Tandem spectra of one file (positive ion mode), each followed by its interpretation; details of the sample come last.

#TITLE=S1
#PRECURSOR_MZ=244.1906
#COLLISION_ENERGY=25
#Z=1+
81.071 ... 39 [C6H9+]
83.086 ... 34 [C6H11+]
93.071 ... 15 [C7H9+]
95.086 ... 13 [C7H11+]
97.102 ... 47 [C7H13+]
107.086 ... 27 [C8H11+]
111.081 ... 13 [C7H11O+]
121.101 ... 28 [C9H13+]
133.101 ... 15
163.148 ... 100 [C12H19+ (loss of CH7NO3)]
173.132 ... 17
181.159 ... 76 [C12H21O+ (loss of CH5NO2)]
186.913 ... 31
201.245 ... 15
204.923 ... 16
226.180 ... 48
Result: The ion is C13H26NO3+. Elutes at 2.9 min.

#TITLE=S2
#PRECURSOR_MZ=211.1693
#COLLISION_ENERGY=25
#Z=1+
81.071 ... 54 [C6H9+]
83.086 ... 45 [C6H11+]
85.065 ... 12 [C5H9O+]
93.070 ... 25 [C7H9+]
95.086 ... 98 [C7H11+]
97.065 ... 26 [C6H9O+]
97.102 ... 32 [C7H13+]
105.070 ... 14 [C8H9+]
107.086 ... 15 [C8H11+]
109.102 ... 71 [C8H13+]
111.081 ... 18 [C7H11O+]
119.086 ... 33
121.102 ... 11 [C9H13+ (loss of C4H10O2)]
133.101 ... 42 [C10H13+ (loss of C3H10O2)]
135.117 ... 10 [C10H15+ (loss of C3H8O2)]
137.096 ... 19 [C9H13O+ (loss of C4H10O)]
147.117 ... 28 [C11H15+ (loss of C2H8O2)]
149.132 ... 19 [C11H17+ (loss of C2H6O2)]
151.148 ... 16 [C11H19+ (loss of C2H4O2)]
175.148 ... 100 [C13H19+ (loss of 2 H2O)]
193.159 ... 47 [C13H21O+ (loss of H2O)]
211.169 ... 26 [C13H23O2+ precursor]
Result: The ion is C13H23O2+. Elutes at 3.0 min.

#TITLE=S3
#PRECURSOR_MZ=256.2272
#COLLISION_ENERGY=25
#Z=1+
81.070 ... 61 [C6H9+]
83.086 ... 69 [C6H11+]
95.086 ... 52 [C7H11+]
97.102 ... 86 [C7H13+]
109.101 ... 70 [C8H13+]
123.117 ... 57 [C9H15+]
139.111 ... 41
203.180 ... 100 [C15H23+ (loss of 2 H2O + NH3)]
221.190 ... 56
222.135 ... 32
Result: The ion is C15H30NO2+. Elutes at 3.0 min.

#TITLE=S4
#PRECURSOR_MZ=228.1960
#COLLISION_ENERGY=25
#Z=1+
81.071 ... 51 [C6H9+]
83.086 ... 49 [C6H11+]
95.086 ... 97 [C7H11+]
97.065 ... 13 [C6H9O+]
97.102 ... 30 [C7H13+]
107.086 ... 11 [C8H11+]
109.102 ... 67 [C8H13+]
111.081 ... 17 [C7H11O+]
111.117 ... 10 [C8H15+]
119.086 ... 22 [C9H11+]
123.081 ... 8 [C8H11O+]
123.117 ... 14 [C9H15+]
133.101 ... 31 [C10H13+ (loss of C3H13NO2)]
135.117 ... 14 [C10H15+ (loss of C3H11NO2)]
137.096 ... 17
147.117 ... 26 [C11H15+ (loss of C2H11NO2)]
151.148 ... 18 [C11H19+ (loss of C2H7NO2)]
175.148 ... 100 [C13H19+ (loss of 2 H2O + NH3)]
193.159 ... 58 [C13H21O+ (loss of H2O + NH3)]
210.185 ... 18 [C13H24NO+ (loss of H2O)]
211.169 ... 20
228.196 ... 20 [C13H26NO2+ precursor]
Result: The ion is C13H26NO2+. Likely class: Fatty Acyls. Elutes at 3.1 min.

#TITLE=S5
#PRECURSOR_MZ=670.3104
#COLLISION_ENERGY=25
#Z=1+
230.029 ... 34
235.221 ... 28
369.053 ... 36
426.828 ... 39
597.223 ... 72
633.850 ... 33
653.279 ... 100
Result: No confident match or formula. Elutes at 3.1 min.

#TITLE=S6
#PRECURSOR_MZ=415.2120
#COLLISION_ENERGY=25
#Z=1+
119.086 ... 100 [C9H11+]
Result: Best ion formula, uncertain: C24H31O6+. Elutes at 3.1 min.
Candidates, with the chance of each: Schizandrin, COc1cc2c(c(OC)c1OC)-c1c(cc(OC)c(OC)c1OC)CC(C)(O)C(C)C2 as [M+H-H2O]+ (0.30) | CCc1ccc(C2OC3COC(c4ccc(CC)cc4)OC3C(C(O)CO)O2)cc1 as [M+H]+ (0.04) | Dimethyldibenzylidene sorbitol, Cc1ccc(C2OC3COC(c4ccc(C)c(C)c4)OC3C(C(O)CO)O2)cc1C as [M+H]+ (0.03) | none of these (0.63)

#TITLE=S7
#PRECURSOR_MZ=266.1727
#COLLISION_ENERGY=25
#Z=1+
206.758 ... 2
220.168 ... 4 [C12H23NNaO+ (loss of CH2O2)]
266.173 ... 100 [C13H25NNaO3+ precursor]
Result: The ion is C13H25NNaO3+. Another ion of the same compound would help confirm this. Elutes at 3.1 min.

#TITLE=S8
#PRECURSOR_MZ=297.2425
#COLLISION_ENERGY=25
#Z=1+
81.070 ... 14 [C6H9+]
95.086 ... 33 [C7H11+]
105.070 ... 12 [C8H9+]
107.087 ... 13 [C8H11+]
109.102 ... 16 [C8H13+]
119.086 ... 16 [C9H11+]
137.132 ... 16
141.127 ... 19 [C9H17O+]
149.962 ... 14
151.111 ... 12
204.173 ... 15
243.211 ... 19 [C18H27+ (loss of 3 H2O)]
261.222 ... 29 [C18H29O+ (loss of 2 H2O)]
279.233 ... 100 [C18H31O2+ (loss of H2O)]
297.242 ... 18 [C18H33O3+ precursor]
Result: The ion is C18H33O3+. Elutes at 3.1 min.

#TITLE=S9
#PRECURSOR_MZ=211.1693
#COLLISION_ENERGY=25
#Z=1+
81.071 ... 51 [C6H9+]
83.086 ... 41 [C6H11+]
85.065 ... 9 [C5H9O+]
91.055 ... 10 [C7H7+]
93.070 ... 24 [C7H9+]
95.086 ... 100 [C7H11+]
97.065 ... 18 [C6H9O+]
97.102 ... 32 [C7H13+]
105.071 ... 15 [C8H9+]
107.086 ... 12 [C8H11+]
109.102 ... 64 [C8H13+]
111.081 ... 11 [C7H11O+]
119.086 ... 35
121.101 ... 11 [C9H13+ (loss of C4H10O2)]
133.102 ... 48 [C10H13+ (loss of C3H10O2)]
137.096 ... 13 [C9H13O+ (loss of C4H10O)]
147.117 ... 17 [C11H15+ (loss of C2H8O2)]
149.133 ... 15 [C11H17+ (loss of C2H6O2)]
151.148 ... 18 [C11H19+ (loss of C2H4O2)]
175.148 ... 91 [C13H19+ (loss of 2 H2O)]
193.159 ... 36 [C13H21O+ (loss of H2O)]
211.169 ... 22 [C13H23O2+ precursor]
Result: The ion is C13H23O2+. Elutes at 3.1 min.

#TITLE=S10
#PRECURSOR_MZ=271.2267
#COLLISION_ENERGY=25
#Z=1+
81.071 ... 38 [C6H9+]
83.086 ... 64 [C6H11+]
95.086 ... 93 [C7H11+]
101.861 ... 27
109.102 ... 41 [C8H13+]
175.148 ... 100 [C13H19+ (loss of C3H12O3)]
265.954 ... 30
Result: The ion is C16H31O3+. Elutes at 3.1 min.

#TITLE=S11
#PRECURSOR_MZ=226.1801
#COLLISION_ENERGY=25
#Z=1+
81.071 ... 33 [C6H9+]
83.086 ... 15 [C6H11+]
90.977 ... 14
93.070 ... 12 [C7H9+]
95.086 ... 30 [C7H11+]
97.065 ... 8 [C6H9O+]
97.102 ... 12 [C7H13+]
107.086 ... 20 [C8H11+]
109.101 ... 7 [C8H13+]
111.081 ... 6 [C7H11O+]
121.101 ... 16 [C9H13+]
131.086 ... 8 [C10H11+ (loss of C3H13NO2)]
149.133 ... 8 [C11H17+ (loss of C2H7NO2)]
163.148 ... 35
173.133 ... 43 [C13H17+ (loss of 2 H2O + NH3)]
180.175 ... 45 [C12H22N+ (loss of CH2O2)]
181.158 ... 6
191.143 ... 8 [C13H19O+ (loss of H2O + NH3)]
198.186 ... 14 [C12H24NO+ (loss of CO)]
208.169 ... 7
209.154 ... 18 [C13H21O2+ (loss of NH3)]
226.180 ... 100 [C13H24NO2+ precursor]
Result: The ion is C13H24NO2+. Elutes at 3.1 min.

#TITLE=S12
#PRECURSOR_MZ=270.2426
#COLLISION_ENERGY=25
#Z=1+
81.071 ... 27 [C6H9+]
83.086 ... 32 [C6H11+]
95.086 ... 64 [C7H11+]
97.102 ... 41 [C7H13+]
109.102 ... 45 [C8H13+]
151.148 ... 23 [C11H19+]
175.148 ... 100 [C13H19+ (loss of C3H13NO2)]
193.159 ... 67 [C13H21O+ (loss of C3H11NO)]
211.169 ... 25 [C13H23O2+ (loss of C3H9N)]
216.184 ... 21
228.196 ... 67
229.179 ... 25
252.204 ... 50
Result: The ion is C16H32NO2+. Elutes at 3.2 min.

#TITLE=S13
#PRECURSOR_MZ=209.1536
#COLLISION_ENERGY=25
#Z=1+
81.071 ... 58 [C6H9+]
93.070 ... 19 [C7H9+]
95.086 ... 59 [C7H11+]
97.065 ... 17 [C6H9O+]
105.071 ... 9 [C8H9+]
107.086 ... 35 [C8H11+]
109.065 ... 9 [C7H9O+]
109.101 ... 15 [C8H13+]
111.081 ... 17 [C7H11O+ (loss of C6H10O)]
117.886 ... 8
121.102 ... 14 [C9H13+ (loss of C4H8O2)]
131.086 ... 15 [C10H11+ (loss of C3H10O2)]
133.101 ... 15 [C10H13+ (loss of C3H8O2)]
145.100 ... 8
147.117 ... 15 [C11H15+ (loss of C2H6O2)]
149.132 ... 24 [C11H17+ (loss of C2H4O2)]
163.112 ... 9 [C11H15O+ (loss of C2H6O)]
173.132 ... 37
191.143 ... 29
209.153 ... 100 [C13H21O2+ precursor]
Result: The ion is C13H21O2+. Elutes at 3.2 min.

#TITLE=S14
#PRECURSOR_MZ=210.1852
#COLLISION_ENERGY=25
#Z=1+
81.070 ... 5 [C6H9+]
83.086 ... 4 [C6H11+]
92.888 ... 3
95.086 ... 9 [C7H11+]
106.087 ... 6
109.102 ... 4 [C8H13+]
163.147 ... 3
196.995 ... 3
210.185 ... 100 [C13H24NO+ precursor]
Result: The ion is C13H24NO+. Elutes at 3.2 min.

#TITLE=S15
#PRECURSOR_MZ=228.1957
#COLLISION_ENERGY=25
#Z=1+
81.071 ... 40 [C6H9+]
83.086 ... 46 [C6H11+]
93.070 ... 11 [C7H9+]
95.086 ... 93 [C7H11+]
97.065 ... 14 [C6H9O+]
97.102 ... 36 [C7H13+]
107.086 ... 8 [C8H11+]
109.102 ... 72 [C8H13+]
111.081 ... 14 [C7H11O+]
119.086 ... 18 [C9H11+]
123.117 ... 9 [C9H15+]
133.101 ... 27 [C10H13+ (loss of C3H13NO2)]
135.117 ... 10 [C10H15+ (loss of C3H11NO2)]
137.096 ... 13
147.117 ... 15 [C11H15+ (loss of C2H11NO2)]
149.133 ... 8 [C11H17+ (loss of C2H9NO2)]
151.148 ... 16 [C11H19+ (loss of C2H7NO2)]
175.148 ... 100 [C13H19+ (loss of 2 H2O + NH3)]
193.159 ... 46 [C13H21O+ (loss of H2O + NH3)]
210.185 ... 13 [C13H24NO+ (loss of H2O)]
211.169 ... 16
228.196 ... 23 [C13H26NO2+ precursor]
Result: The ion is C13H26NO2+. Likely class: Fatty Acyls. Elutes at 3.2 min.

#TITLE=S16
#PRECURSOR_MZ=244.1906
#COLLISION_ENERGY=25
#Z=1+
81.071 ... 36 [C6H9+]
83.086 ... 45 [C6H11+]
93.070 ... 9 [C7H9+]
95.086 ... 15 [C7H11+]
97.102 ... 42 [C7H13+]
99.081 ... 11 [C6H11O+]
107.086 ... 16 [C8H11+]
111.081 ... 12 [C7H11O+]
111.117 ... 12 [C8H15+]
121.102 ... 24 [C9H13+]
135.117 ... 7 [C10H15+]
163.148 ... 100 [C12H19+ (loss of CH7NO3)]
181.159 ... 90 [C12H21O+ (loss of CH5NO2)]
186.911 ... 12
198.185 ... 15
226.181 ... 8 [C13H24NO2+ (loss of H2O)]
240.261 ... 5
244.191 ... 15 [C13H26NO3+ precursor]
Result: The ion is C13H26NO3+. Elutes at 3.2 min.

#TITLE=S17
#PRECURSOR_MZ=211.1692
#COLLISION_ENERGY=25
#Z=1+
81.071 ... 39 [C6H9+]
83.086 ... 45 [C6H11+]
85.065 ... 12 [C5H9O+]
93.070 ... 29 [C7H9+]
95.086 ... 100 [C7H11+]
97.065 ... 32 [C6H9O+]
97.102 ... 40 [C7H13+]
105.070 ... 14 [C8H9+]
107.086 ... 25 [C8H11+]
109.102 ... 61 [C8H13+]
111.081 ... 14 [C7H11O+]
115.076 ... 12 [C6H11O2+ (loss of C7H12)]
119.086 ... 54
123.081 ... 14 [C8H11O+ (loss of C5H12O)]
133.101 ... 41 [C10H13+ (loss of C3H10O2)]
137.096 ... 15 [C9H13O+ (loss of C4H10O)]
147.117 ... 30 [C11H15+ (loss of C2H8O2)]
149.133 ... 16 [C11H17+ (loss of C2H6O2)]
151.148 ... 15 [C11H19+ (loss of C2H4O2)]
175.148 ... 100 [C13H19+ (loss of 2 H2O)]
193.159 ... 32 [C13H21O+ (loss of H2O)]
211.170 ... 22 [C13H23O2+ precursor]
Result: The ion is C13H23O2+. Elutes at 3.3 min.

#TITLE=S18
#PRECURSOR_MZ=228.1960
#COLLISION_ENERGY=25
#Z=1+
81.070 ... 41 [C6H9+]
82.986 ... 21
83.086 ... 57 [C6H11+]
95.086 ... 85 [C7H11+]
97.102 ... 42 [C7H13+]
109.101 ... 69 [C8H13+]
134.908 ... 21
134.944 ... 21
151.148 ... 20 [C11H19+ (loss of C2H7NO2)]
175.148 ... 100 [C13H19+ (loss of 2 H2O + NH3)]
193.159 ... 46 [C13H21O+ (loss of H2O + NH3)]
228.198 ... 28 [C13H26NO2+ precursor]
Result: The ion is C13H26NO2+. Elutes at 3.3 min.

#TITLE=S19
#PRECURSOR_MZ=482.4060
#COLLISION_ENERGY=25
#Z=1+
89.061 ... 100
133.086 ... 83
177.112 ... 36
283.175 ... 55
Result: Likely formula C25H52O7 ([M+NH4]+, ion C25H56NO7+). Likely class: Organooxygen compounds. Elutes at 3.4 min.
Candidates for C25H52O7 [M+NH4]+, with the chance of each: CCCCCCCCCCCCCOCCOCCOCCOCCOCCOCCO (0.28) | CCCCCCCCCCCC(C)OCCOCCOCCOCCOCCOCCO (in silico) (0.06) | none of these (0.66)

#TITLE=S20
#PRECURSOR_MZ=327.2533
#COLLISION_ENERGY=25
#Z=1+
89.060 ... 69
95.086 ... 41 [C7H11+]
100.889 ... 33
109.102 ... 33 [C8H13+]
111.117 ... 26 [C8H15+]
127.112 ... 42 [C8H15O+]
133.086 ... 59
327.253 ... 100 [C19H35O4+ precursor]
Result: The ion is C19H35O4+. Elutes at 3.5 min.

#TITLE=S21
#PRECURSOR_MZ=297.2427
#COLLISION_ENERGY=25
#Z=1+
80.949 ... 12
81.071 ... 14 [C6H9+]
95.086 ... 37 [C7H11+]
97.102 ... 12 [C7H13+]
109.102 ... 12 [C8H13+]
121.102 ... 14 [C9H13+]
123.118 ... 16 [C9H15+]
169.159 ... 13 [C11H21O+]
261.222 ... 15 [C18H29O+ (loss of 2 H2O)]
279.232 ... 100 [C18H31O2+ (loss of H2O)]
297.242 ... 16 [C18H33O3+ precursor]
Result: The ion is C18H33O3+. Elutes at 3.6 min.

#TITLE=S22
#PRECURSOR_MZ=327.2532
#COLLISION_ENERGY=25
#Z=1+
81.071 ... 30 [C6H9+]
83.086 ... 24 [C6H11+]
89.060 ... 60
95.086 ... 30 [C7H11+]
97.102 ... 24 [C7H13+]
109.102 ... 42 [C8H13+]
119.847 ... 30
127.112 ... 48 [C8H15O+]
133.087 ... 46
271.228 ... 41 [C16H31O3+ (loss of C3H4O)]
327.253 ... 100 [C19H35O4+ precursor]
Result: The ion is C19H35O4+. Elutes at 3.7 min.

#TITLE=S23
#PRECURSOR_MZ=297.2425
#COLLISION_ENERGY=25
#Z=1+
81.070 ... 24 [C6H9+]
95.086 ... 35 [C7H11+]
109.102 ... 15 [C8H13+]
121.102 ... 18 [C9H13+]
169.159 ... 15 [C11H21O+]
251.237 ... 23
261.222 ... 19
279.232 ... 100 [C18H31O2+ (loss of H2O)]
297.241 ... 30 [C18H33O3+ precursor]
Result: The ion is C18H33O3+. Elutes at 3.7 min.

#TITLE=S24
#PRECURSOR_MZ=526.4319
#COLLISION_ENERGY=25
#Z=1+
89.060 ... 91
121.940 ... 25
133.086 ... 100
177.112 ... 33
307.185 ... 22
327.202 ... 47 [C14H31O8+]
440.114 ... 27
Result: Likely formula C27H56O8 ([M+NH4]+, ion C27H60NO8+). Likely class: Organooxygen compounds. Elutes at 4.1 min.
Candidates for C27H56O8 [M+NH4]+, with the chance of each: CCCCCCCCCCCCCOCCOCCOCCOCCOCCOCCOCCO (0.19) | CCCCCCCCCCCC(C)OCCOCCOCCOCCOCCOCCOCCO (in silico) (0.10) | none of these (0.71)

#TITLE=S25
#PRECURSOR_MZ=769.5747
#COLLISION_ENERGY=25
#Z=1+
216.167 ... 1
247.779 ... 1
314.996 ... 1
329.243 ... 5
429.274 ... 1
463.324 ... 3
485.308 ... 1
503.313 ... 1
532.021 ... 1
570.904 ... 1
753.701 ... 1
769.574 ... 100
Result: Unassigned. Elutes at 4.1 min.

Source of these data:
Instrument: Thermo Q Exactive Orbitrap
Run type: pooled QC
Method: positive ion mode
Sample metadata: material: Renal cancer cells (RCC4); chromatography: Reversed phase; ACQUITY UPLC CSH C18 (150 x 2.1mm,1.7um); sample source: Renal cancer cells (RCC4) Factor Value[Ion
Title: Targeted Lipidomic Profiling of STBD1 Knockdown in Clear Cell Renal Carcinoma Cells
